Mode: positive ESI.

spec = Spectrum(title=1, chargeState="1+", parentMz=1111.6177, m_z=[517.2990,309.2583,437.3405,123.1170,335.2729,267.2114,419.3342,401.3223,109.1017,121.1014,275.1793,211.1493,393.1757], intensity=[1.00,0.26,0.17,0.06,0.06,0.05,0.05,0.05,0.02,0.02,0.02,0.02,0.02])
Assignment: Not annotated. Eluted at 1092 s.

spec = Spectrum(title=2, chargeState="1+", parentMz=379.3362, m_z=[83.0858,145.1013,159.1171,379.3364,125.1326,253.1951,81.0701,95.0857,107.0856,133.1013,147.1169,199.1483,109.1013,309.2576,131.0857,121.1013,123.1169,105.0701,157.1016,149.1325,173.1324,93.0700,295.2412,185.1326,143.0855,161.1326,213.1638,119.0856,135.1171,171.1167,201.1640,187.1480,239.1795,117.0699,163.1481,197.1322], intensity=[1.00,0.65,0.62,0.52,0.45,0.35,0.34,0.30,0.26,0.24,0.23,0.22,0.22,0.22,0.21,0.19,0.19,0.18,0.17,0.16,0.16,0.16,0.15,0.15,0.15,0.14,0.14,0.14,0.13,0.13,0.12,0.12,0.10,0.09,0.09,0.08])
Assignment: The ion is C28H43+. Class: Steroids and steroid derivatives. Estimated probability 1.00. Eluted at 1085 s.
Fragment ions: 81.0701 = C6H9+; 83.0858 = C6H11+; 93.0700 = C7H9+; 95.0857 = C7H11+; 105.0701 = C8H9+; 107.0856 = C8H11+; 109.1013 = C8H13+; 117.0699 = C9H9+; 119.0856 = C9H11+; 121.1013 = C9H13+; 123.1169 = C9H15+; 125.1326 = C9H17+; 131.0857 = C10H11+; 133.1013 = C10H13+; 135.1171 = C10H15+; 143.0855 = C11H11+; 145.1013 = C11H13+; 147.1169 = C11H15+; 149.1325 = C11H17+; 157.1016 = C12H13+; 159.1171 = C12H15+; 161.1326 = C12H17+; 163.1481 = C12H19+; 171.1167 = C13H15+; 173.1324 = C13H17+; 185.1326 = C14H17+; 187.1480 = C14H19+; 197.1322 = C15H17+; 199.1483 = C15H19+; 201.1640 = C15H21+; 213.1638 = C16H21+; 239.1795 = C18H23+; 253.1951 = C19H25+; 295.2412 = C22H31+ (C6H12 lost); 309.2576 = C23H33+ (C5H10 lost); 379.3364 = C28H43+ precursor
Structure candidates, most likely first: Ergosterol, CC(C)C(C)C=CC(C)C1CCC2C3=CC=C4CC(O)CCC4(C)C3CCC21C as [M+H-H2O]+, p=0.26; CC(C)C(C)C=CC(C)C1CCC2C3C(O)C=C4CC(O)CCC4(C)C3CCC12C as [M+H-2H2O]+, p=0.08; CC1=C(C=CC2=CCCC3(C)C2CCC3C(C)C=CC(C)C(C)C)CC(O)CC1 as [M+H-H2O]+, p=0.04; ergosta-7,22-diene-3beta,6beta-diol, CC(C)C(C)C=CC(C)C1CCC2C3=CC(O)C4CC(O)CCC4(C)C3CCC21C as [M+H-2H2O]+, p=0.03; not listed, p=0.59

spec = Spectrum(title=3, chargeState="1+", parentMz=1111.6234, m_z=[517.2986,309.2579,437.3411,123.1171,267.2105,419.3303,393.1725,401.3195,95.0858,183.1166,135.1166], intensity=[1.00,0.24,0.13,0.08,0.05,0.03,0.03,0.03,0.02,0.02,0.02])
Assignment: Not annotated. Eluted at 1080 s.

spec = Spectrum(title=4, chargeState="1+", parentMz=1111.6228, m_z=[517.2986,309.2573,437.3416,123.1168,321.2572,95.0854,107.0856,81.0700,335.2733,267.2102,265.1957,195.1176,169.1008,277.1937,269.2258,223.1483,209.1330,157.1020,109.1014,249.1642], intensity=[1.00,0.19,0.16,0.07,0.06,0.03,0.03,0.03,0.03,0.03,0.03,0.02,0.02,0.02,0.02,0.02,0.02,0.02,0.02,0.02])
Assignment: Unknown. Eluted at 1089 s.

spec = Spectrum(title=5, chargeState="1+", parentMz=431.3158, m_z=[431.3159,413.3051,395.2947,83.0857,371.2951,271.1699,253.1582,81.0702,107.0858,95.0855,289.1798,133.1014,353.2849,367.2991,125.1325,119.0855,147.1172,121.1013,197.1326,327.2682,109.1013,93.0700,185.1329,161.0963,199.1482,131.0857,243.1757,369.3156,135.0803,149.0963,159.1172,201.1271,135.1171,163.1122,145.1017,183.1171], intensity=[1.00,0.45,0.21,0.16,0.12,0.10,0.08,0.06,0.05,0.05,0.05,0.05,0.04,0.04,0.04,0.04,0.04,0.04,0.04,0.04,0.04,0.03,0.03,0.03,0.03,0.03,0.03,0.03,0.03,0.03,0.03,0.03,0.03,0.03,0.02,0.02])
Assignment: The ion is C27H43O4+. Estimated probability 0.98. Eluted at 1080 s.
Fragment ions: 81.0702 = C6H9+; 83.0857 = C6H11+; 93.0700 = C7H9+; 95.0855 = C7H11+; 107.0858 = C8H11+; 109.1013 = C8H13+; 119.0855 = C9H11+; 121.1013 = C9H13+; 125.1325 = C9H17+; 131.0857 = C10H11+; 133.1014 = C10H13+; 135.0803 = C9H11O+; 135.1171 = C10H15+; 147.1172 = C11H15+; 149.0963 = C10H13O+; 159.1172 = C12H15+; 161.0963 = C11H13O+; 163.1122 = C11H15O+; 185.1329 = C14H17+; 197.1326 = C15H17+; 199.1482 = C15H19+; 201.1271 = C14H17O+; 243.1757 = C17H23O+; 271.1699 = C18H23O2+; 289.1798 = C18H25O3+; 327.2682 = C23H35O+; 353.2849 = C25H37O+ (C2H6O3 lost); 367.2991 = C26H39O+ (CH2O2 + H2O lost); 369.3156 = C26H41O+ (CH2O3 lost); 371.2951 = C25H39O2+ (C2H4O2 lost); 395.2947 = C27H39O2+ (2 H2O lost); 413.3051 = C27H41O3+ (H2O lost); 431.3159 = C27H43O4+ precursor

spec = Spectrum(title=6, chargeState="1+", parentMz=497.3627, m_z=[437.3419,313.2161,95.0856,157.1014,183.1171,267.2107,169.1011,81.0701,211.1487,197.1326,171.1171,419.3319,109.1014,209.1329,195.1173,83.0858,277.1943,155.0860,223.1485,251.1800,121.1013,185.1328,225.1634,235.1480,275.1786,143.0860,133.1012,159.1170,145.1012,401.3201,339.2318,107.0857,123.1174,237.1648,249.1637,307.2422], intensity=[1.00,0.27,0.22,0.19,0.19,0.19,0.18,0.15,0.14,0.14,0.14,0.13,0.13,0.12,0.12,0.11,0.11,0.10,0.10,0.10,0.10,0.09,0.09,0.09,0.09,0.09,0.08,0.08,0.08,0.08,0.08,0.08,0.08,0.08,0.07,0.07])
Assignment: The ion is C32H49O4+. Estimated probability 0.94. Eluted at 1089 s.
Fragment ions: 81.0701 = C6H9+; 83.0858 = C6H11+; 95.0856 = C7H11+; 107.0857 = C8H11+; 109.1014 = C8H13+; 121.1013 = C9H13+; 123.1174 = C9H15+; 133.1012 = C10H13+; 143.0860 = C11H11+; 145.1012 = C11H13+; 155.0860 = C12H11+; 157.1014 = C12H13+; 159.1170 = C12H15+; 169.1011 = C13H13+; 171.1171 = C13H15+; 183.1171 = C14H15+; 185.1328 = C14H17+; 195.1173 = C15H15+; 197.1326 = C15H17+; 209.1329 = C16H17+; 211.1487 = C16H19+; 223.1485 = C17H19+; 225.1634 = C17H21+; 235.1480 = C18H19+; 237.1648 = C18H21+; 249.1637 = C19H21+; 251.1800 = C19H23+; 267.2107 = C20H27+; 277.1943 = C21H25+; 307.2422 = C23H31+; 313.2161 = C21H29O2+; 339.2318 = C23H31O2+; 401.3201 = C30H41+ (C2H8O4 lost); 419.3319 = C30H43O+ (C2H6O3 lost); 437.3419 = C30H45O2+ (C2H4O2 lost)

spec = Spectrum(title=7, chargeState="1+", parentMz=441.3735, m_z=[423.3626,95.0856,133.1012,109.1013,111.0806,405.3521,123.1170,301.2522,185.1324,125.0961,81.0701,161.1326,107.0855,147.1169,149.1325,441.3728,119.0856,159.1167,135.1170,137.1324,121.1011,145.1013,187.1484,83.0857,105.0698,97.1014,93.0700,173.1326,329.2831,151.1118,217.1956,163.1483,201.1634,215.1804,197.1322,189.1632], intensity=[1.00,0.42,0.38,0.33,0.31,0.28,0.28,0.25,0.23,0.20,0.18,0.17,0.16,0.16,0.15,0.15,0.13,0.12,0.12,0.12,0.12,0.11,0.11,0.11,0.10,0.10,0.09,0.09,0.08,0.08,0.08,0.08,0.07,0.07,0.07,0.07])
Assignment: The ion is C30H49O2+. Class: Steroids and steroid derivatives. Estimated probability 1.00. Eluted at 1098 s.
Fragment ions: 81.0701 = C6H9+; 83.0857 = C6H11+; 93.0700 = C7H9+; 95.0856 = C7H11+; 97.1014 = C7H13+; 105.0698 = C8H9+; 107.0855 = C8H11+; 109.1013 = C8H13+; 111.0806 = C7H11O+; 119.0856 = C9H11+; 121.1011 = C9H13+; 123.1170 = C9H15+; 125.0961 = C8H13O+; 133.1012 = C10H13+; 135.1170 = C10H15+; 137.1324 = C10H17+; 145.1013 = C11H13+; 147.1169 = C11H15+; 149.1325 = C11H17+; 151.1118 = C10H15O+; 159.1167 = C12H15+; 161.1326 = C12H17+; 163.1483 = C12H19+; 173.1326 = C13H17+; 185.1324 = C14H17+; 187.1484 = C14H19+; 189.1632 = C14H21+; 197.1322 = C15H17+; 201.1634 = C15H21+; 215.1804 = C16H23+; 217.1956 = C16H25+; 301.2522 = C21H33O+; 329.2831 = C23H37O+; 405.3521 = C30H45+ (2 H2O lost); 423.3626 = C30H47O+ (H2O lost); 441.3728 = C30H49O2+ precursor

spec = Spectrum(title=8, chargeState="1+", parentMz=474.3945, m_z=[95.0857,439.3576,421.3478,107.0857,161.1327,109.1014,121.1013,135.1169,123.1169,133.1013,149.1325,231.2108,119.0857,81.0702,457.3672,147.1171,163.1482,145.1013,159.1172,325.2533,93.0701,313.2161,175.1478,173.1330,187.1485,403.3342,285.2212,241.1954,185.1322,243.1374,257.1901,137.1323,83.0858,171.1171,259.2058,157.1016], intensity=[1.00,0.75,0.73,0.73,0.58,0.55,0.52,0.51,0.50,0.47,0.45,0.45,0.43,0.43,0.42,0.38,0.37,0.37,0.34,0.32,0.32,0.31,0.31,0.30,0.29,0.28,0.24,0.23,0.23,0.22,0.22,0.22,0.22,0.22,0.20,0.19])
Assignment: Likely formula C30H48O3 ([M+NH4]+, ion C30H52NO3+). Estimated probability 0.95. Eluted at 1102 s.
Fragment ions: 81.0702 = C6H9+; 83.0858 = C6H11+; 93.0701 = C7H9+; 95.0857 = C7H11+; 107.0857 = C8H11+; 109.1014 = C8H13+; 119.0857 = C9H11+; 121.1013 = C9H13+; 123.1169 = C9H15+; 133.1013 = C10H13+; 135.1169 = C10H15+; 137.1323 = C10H17+; 145.1013 = C11H13+; 147.1171 = C11H15+; 149.1325 = C11H17+; 157.1016 = C12H13+; 159.1172 = C12H15+; 161.1327 = C12H17+; 163.1482 = C12H19+; 171.1171 = C13H15+; 173.1330 = C13H17+; 175.1478 = C13H19+; 185.1322 = C14H17+; 187.1485 = C14H19+; 231.2108 = C17H27+; 241.1954 = C18H25+; 243.1374 = C16H19O2+; 257.1901 = C18H25O+; 259.2058 = C18H27O+; 285.2212 = C20H29O+; 403.3342 = C30H43+ (H9NO3 lost); 421.3478 = C30H45O+ (2 H2O + NH3 lost); 439.3576 = C30H47O2+ (H2O + NH3 lost); 457.3672 = C30H49O3+ (NH3 lost)

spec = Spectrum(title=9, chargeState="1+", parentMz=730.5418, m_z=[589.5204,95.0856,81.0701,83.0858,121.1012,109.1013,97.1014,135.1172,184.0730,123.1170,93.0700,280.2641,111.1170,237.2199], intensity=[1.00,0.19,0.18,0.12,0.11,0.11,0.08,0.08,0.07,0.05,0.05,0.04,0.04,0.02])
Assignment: The ion is C40H77NO8P+. Class: Glycerophospholipids. Estimated probability 1.00. Eluted at 1102 s.
Fragment ions: 81.0701 = C6H9+; 83.0858 = C6H11+; 93.0700 = C7H9+; 95.0856 = C7H11+; 97.1014 = C7H13+; 109.1013 = C8H13+; 121.1012 = C9H13+; 123.1170 = C9H15+; 135.1172 = C10H15+; 184.0730 = C5H15NO4P+; 280.2641 = C18H34NO+; 589.5204 = C38H69O4+

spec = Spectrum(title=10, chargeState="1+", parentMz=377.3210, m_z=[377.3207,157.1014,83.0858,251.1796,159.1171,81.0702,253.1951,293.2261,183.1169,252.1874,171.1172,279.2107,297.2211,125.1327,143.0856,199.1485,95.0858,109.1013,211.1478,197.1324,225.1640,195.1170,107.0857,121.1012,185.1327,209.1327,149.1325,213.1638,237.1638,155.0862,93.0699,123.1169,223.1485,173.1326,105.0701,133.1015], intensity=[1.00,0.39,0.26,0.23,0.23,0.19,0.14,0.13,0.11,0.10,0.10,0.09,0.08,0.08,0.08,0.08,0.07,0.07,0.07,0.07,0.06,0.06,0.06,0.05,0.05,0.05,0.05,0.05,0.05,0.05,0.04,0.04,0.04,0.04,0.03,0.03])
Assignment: The ion is C28H41+. Class: Steroids and steroid derivatives. Estimated probability 0.94. Eluted at 1098 s.
Fragment ions: 81.0702 = C6H9+; 83.0858 = C6H11+; 93.0699 = C7H9+; 95.0858 = C7H11+; 105.0701 = C8H9+; 107.0857 = C8H11+; 109.1013 = C8H13+; 121.1012 = C9H13+; 123.1169 = C9H15+; 125.1327 = C9H17+; 133.1015 = C10H13+; 143.0856 = C11H11+; 149.1325 = C11H17+; 155.0862 = C12H11+; 157.1014 = C12H13+; 159.1171 = C12H15+; 171.1172 = C13H15+; 173.1326 = C13H17+; 183.1169 = C14H15+; 185.1327 = C14H17+; 195.1170 = C15H15+; 197.1324 = C15H17+; 199.1485 = C15H19+; 209.1327 = C16H17+; 211.1478 = C16H19+; 213.1638 = C16H21+; 223.1485 = C17H19+; 225.1640 = C17H21+; 237.1638 = C18H21+; 251.1796 = C19H23+; 252.1874 = C19H24+•; 253.1951 = C19H25+; 279.2107 = C21H27+ (C7H14 lost); 293.2261 = C22H29+ (C6H12 lost); 377.3207 = C28H41+ precursor
Structure candidates, most likely first: CC(C)C(C)C=CC(C)C1CCC2C3=CC=C4C=CCCC4(C)C3=CCC21C as [M+H]+, p=0.10; 1alpha-hydroxyvitamin D2, C=C1C(=CC=C2CCCC3(C)C2CCC3C(C)C=CC(C)C(C)C)CC(O)CC1O as [M+H-2H2O]+, p=0.03; not listed, p=0.87

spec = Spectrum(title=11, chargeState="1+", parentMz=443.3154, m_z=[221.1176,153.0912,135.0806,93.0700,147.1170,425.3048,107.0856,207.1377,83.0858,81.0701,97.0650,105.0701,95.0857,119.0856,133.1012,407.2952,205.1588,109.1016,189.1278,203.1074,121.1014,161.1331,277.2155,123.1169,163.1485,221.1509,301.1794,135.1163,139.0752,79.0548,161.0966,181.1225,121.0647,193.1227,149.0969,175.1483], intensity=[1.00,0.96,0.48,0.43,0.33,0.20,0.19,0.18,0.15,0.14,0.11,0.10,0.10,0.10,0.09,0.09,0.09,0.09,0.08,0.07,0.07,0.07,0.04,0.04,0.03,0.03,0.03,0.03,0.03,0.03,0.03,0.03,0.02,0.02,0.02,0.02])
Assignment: Ion formula probably C28H43O4+. Estimated probability 0.73. Eluted at 1093 s.
Fragment ions: 81.0701 = C6H9+; 83.0858 = C6H11+; 93.0700 = C7H9+; 95.0857 = C7H11+; 97.0650 = C6H9O+; 105.0701 = C8H9+; 107.0856 = C8H11+; 109.1016 = C8H13+; 119.0856 = C9H11+; 121.1014 = C9H13+; 133.1012 = C10H13+; 135.0806 = C9H11O+; 147.1170 = C11H15+; 153.0912 = C9H13O2+; 161.1331 = C12H17+; 189.1278 = C13H17O+; 203.1074 = C13H15O2+; 205.1588 = C14H21O+; 207.1377 = C13H19O2+; 221.1176 = C13H17O3+; 407.2952 = C28H39O2+ (2 H2O lost); 425.3048 = C28H41O3+ (H2O lost)

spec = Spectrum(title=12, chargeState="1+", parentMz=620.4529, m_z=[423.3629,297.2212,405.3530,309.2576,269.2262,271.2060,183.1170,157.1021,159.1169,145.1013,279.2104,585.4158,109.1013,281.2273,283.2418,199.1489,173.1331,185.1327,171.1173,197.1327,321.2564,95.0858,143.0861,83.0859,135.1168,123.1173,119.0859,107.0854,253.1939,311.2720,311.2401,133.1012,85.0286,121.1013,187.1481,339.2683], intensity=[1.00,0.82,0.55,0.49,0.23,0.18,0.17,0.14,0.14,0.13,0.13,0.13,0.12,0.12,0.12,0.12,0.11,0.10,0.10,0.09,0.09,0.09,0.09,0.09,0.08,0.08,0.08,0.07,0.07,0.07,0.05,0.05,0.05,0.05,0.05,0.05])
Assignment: Likely formula C36H58O7 ([M+NH4]+, ion C36H62NO7+). Estimated probability 0.97. Eluted at 1101 s.
Fragment ions: 83.0859 = C6H11+; 85.0286 = C4H5O2+; 95.0858 = C7H11+; 107.0854 = C8H11+; 109.1013 = C8H13+; 119.0859 = C9H11+; 121.1013 = C9H13+; 123.1173 = C9H15+; 133.1012 = C10H13+; 135.1168 = C10H15+; 143.0861 = C11H11+; 145.1013 = C11H13+; 157.1021 = C12H13+; 159.1169 = C12H15+; 171.1173 = C13H15+; 173.1331 = C13H17+; 183.1170 = C14H15+; 185.1327 = C14H17+; 187.1481 = C14H19+; 197.1327 = C15H17+; 199.1489 = C15H19+; 269.2262 = C20H29+; 271.2060 = C19H27O+; 279.2104 = C21H27+; 281.2273 = C21H29+; 283.2418 = C21H31+; 297.2212 = C21H29O+; 309.2576 = C23H33+; 311.2720 = C23H35+; 321.2564 = C24H33+; 339.2683 = C24H35O+; 423.3629 = C30H47O+; 585.4158 = C36H57O6+ (H2O + NH3 lost)

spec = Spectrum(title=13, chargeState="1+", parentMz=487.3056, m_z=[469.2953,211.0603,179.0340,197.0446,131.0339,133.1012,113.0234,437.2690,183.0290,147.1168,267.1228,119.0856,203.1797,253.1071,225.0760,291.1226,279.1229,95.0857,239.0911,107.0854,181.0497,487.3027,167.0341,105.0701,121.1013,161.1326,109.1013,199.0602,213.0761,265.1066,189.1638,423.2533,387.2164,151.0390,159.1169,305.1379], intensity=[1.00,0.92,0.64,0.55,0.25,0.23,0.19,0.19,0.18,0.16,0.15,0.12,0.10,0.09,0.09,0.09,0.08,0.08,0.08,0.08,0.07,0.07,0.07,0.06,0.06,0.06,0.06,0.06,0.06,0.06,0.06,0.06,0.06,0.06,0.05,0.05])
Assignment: The ion is C29H43O6+. Estimated probability 1.00. Eluted at 1094 s.
Fragment ions: 95.0857 = C7H11+; 105.0701 = C8H9+; 107.0854 = C8H11+; 109.1013 = C8H13+; 113.0234 = C5H5O3+; 119.0856 = C9H11+; 121.1013 = C9H13+; 131.0339 = C5H7O4+; 133.1012 = C10H13+; 147.1168 = C11H15+; 151.0390 = C8H7O3+; 159.1169 = C12H15+; 161.1326 = C12H17+; 167.0341 = C8H7O4+; 179.0340 = C9H7O4+; 181.0497 = C9H9O4+; 183.0290 = C8H7O5+; 189.1638 = C14H21+; 197.0446 = C9H9O5+; 199.0602 = C9H11O5+; 203.1797 = C15H23+; 211.0603 = C10H11O5+; 213.0761 = C10H13O5+; 225.0760 = C11H13O5+; 239.0911 = C12H15O5+; 253.1071 = C13H17O5+; 265.1066 = C14H17O5+; 267.1228 = C14H19O5+; 279.1229 = C15H19O5+; 291.1226 = C16H19O5+; 305.1379 = C17H21O5+; 387.2164 = C23H31O5+; 423.2533 = C27H35O4+ (C2H8O2 lost); 437.2690 = C28H37O4+ (CH6O2 lost); 469.2953 = C29H41O5+ (H2O lost); 487.3027 = C29H43O6+ precursor

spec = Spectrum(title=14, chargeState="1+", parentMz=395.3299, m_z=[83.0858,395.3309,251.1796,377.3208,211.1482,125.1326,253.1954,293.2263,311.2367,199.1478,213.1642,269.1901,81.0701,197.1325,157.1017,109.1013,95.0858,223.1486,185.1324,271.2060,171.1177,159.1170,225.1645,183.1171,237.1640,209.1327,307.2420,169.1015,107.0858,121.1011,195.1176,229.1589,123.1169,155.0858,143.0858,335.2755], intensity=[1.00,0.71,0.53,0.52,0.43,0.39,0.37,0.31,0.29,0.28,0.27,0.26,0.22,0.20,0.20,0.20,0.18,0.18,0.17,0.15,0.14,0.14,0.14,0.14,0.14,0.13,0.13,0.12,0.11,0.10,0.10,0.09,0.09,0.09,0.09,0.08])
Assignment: The ion is C28H43O+. Class: Steroids and steroid derivatives. Estimated probability 1.00. Eluted at 1097 s.
Fragment ions: 81.0701 = C6H9+; 83.0858 = C6H11+; 95.0858 = C7H11+; 107.0858 = C8H11+; 109.1013 = C8H13+; 121.1011 = C9H13+; 123.1169 = C9H15+; 125.1326 = C9H17+; 143.0858 = C11H11+; 155.0858 = C12H11+; 157.1017 = C12H13+; 159.1170 = C12H15+; 169.1015 = C13H13+; 171.1177 = C13H15+; 183.1171 = C14H15+; 185.1324 = C14H17+; 195.1176 = C15H15+; 197.1325 = C15H17+; 199.1478 = C15H19+; 209.1327 = C16H17+; 211.1482 = C16H19+; 213.1642 = C16H21+; 223.1486 = C17H19+; 225.1645 = C17H21+; 229.1589 = C16H21O+; 237.1640 = C18H21+; 251.1796 = C19H23+; 253.1954 = C19H25+; 269.1901 = C19H25O+; 271.2060 = C19H27O+; 293.2263 = C22H29+; 307.2420 = C23H31+ (C5H12O lost); 311.2367 = C22H31O+ (C6H12 lost); 377.3208 = C28H41+ (H2O lost); 395.3309 = C28H43O+ precursor
Structure candidates for C28H42O [M+H]+, most likely first: CC(C)C(C)C=CC(C)C1CC=C2C3=C(CCC21C)C1(C)CCC(O)CC1=CC3, p=0.10; not listed, p=0.90

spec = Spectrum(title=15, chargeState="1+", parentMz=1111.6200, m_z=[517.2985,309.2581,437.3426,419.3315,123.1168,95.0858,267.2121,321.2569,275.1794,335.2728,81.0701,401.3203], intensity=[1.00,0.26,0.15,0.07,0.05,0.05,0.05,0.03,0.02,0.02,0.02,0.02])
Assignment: Not annotated. Eluted at 1087 s.

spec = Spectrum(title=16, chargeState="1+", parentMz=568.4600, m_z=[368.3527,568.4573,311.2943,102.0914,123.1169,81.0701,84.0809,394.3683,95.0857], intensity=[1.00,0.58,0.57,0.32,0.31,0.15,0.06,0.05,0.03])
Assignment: Likely formula C33H61NO6 ([M+H]+, ion C33H62NO6+). Class: Fatty Acyls. Estimated probability 0.97. Eluted at 1089 s.
Fragment ions: 81.0701 = C6H9+; 84.0809 = C5H10N+; 102.0914 = C5H12NO+; 123.1169 = C9H15+; 311.2943 = C20H39O2+; 368.3527 = C23H46NO2+; 394.3683 = C25H48NO2+; 568.4573 = C33H62NO6+ precursor
Structure candidates for C33H61NO6 [M+H]+, most likely first: CCCCCCCCCCCCCCCCCC(=O)OCCN1C(C)(C)CC(OC(=O)CCC(=O)O)CC1(C)C (in silico), p=0.22; not listed, p=0.78

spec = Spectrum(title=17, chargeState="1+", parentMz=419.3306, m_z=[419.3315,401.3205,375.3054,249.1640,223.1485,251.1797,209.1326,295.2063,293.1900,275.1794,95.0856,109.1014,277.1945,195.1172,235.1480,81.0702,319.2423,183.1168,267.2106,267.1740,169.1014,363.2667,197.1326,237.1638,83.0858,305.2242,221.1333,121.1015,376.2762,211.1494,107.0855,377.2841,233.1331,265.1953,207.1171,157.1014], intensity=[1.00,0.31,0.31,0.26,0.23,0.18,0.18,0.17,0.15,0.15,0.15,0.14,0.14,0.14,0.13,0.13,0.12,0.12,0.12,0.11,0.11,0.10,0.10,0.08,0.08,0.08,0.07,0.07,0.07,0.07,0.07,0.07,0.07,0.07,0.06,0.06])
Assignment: The ion is C30H43O+. Estimated probability 0.97. Eluted at 1101 s.
Fragment ions: 81.0702 = C6H9+; 83.0858 = C6H11+; 95.0856 = C7H11+; 107.0855 = C8H11+; 109.1014 = C8H13+; 121.1015 = C9H13+; 157.1014 = C12H13+; 169.1014 = C13H13+; 183.1168 = C14H15+; 195.1172 = C15H15+; 197.1326 = C15H17+; 207.1171 = C16H15+; 209.1326 = C16H17+; 221.1333 = C17H17+; 223.1485 = C17H19+; 233.1331 = C18H17+; 235.1480 = C18H19+; 237.1638 = C18H21+; 249.1640 = C19H21+; 251.1797 = C19H23+; 265.1953 = C20H25+; 267.1740 = C19H23O+; 267.2106 = C20H27+; 275.1794 = C21H23+; 277.1945 = C21H25+; 293.1900 = C21H25O+; 295.2063 = C21H27O+; 319.2423 = C24H31+; 363.2667 = C26H35O+ (C4H8 lost); 375.3054 = C28H39+ (C2H4O lost); 376.2762 = C27H36O+•; 377.2841 = C27H37O+ (C3H6 lost); 401.3205 = C30H41+ (H2O lost); 419.3315 = C30H43O+ precursor

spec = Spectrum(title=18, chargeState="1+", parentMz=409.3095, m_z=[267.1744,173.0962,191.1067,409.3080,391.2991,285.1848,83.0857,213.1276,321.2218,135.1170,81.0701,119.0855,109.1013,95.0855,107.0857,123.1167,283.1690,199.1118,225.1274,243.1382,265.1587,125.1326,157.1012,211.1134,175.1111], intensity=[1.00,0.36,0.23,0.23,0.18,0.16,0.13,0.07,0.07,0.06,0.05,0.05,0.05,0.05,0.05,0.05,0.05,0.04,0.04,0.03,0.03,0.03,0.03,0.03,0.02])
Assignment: The ion is C28H41O2+. Estimated probability 0.99. Eluted at 1098 s.
Fragment ions: 81.0701 = C6H9+; 83.0857 = C6H11+; 95.0855 = C7H11+; 107.0857 = C8H11+; 109.1013 = C8H13+; 119.0855 = C9H11+; 123.1167 = C9H15+; 135.1170 = C10H15+; 173.0962 = C12H13O+; 191.1067 = C12H15O2+; 199.1118 = C14H15O+; 213.1276 = C15H17O+; 267.1744 = C19H23O+; 283.1690 = C19H23O2+; 285.1848 = C19H25O2+; 321.2218 = C23H29O+ (C5H12O lost); 391.2991 = C28H39O+ (H2O lost); 409.3080 = C28H41O2+ precursor

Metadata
Organism or sample type: Fusarium culmorum
Mass spectrometer: Q-Exactive
Preparation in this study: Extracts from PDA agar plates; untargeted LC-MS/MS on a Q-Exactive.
Medium: PDA agar
Treatment: monoculture
Data set: Fusarium - Serratia Interaction
Keywords: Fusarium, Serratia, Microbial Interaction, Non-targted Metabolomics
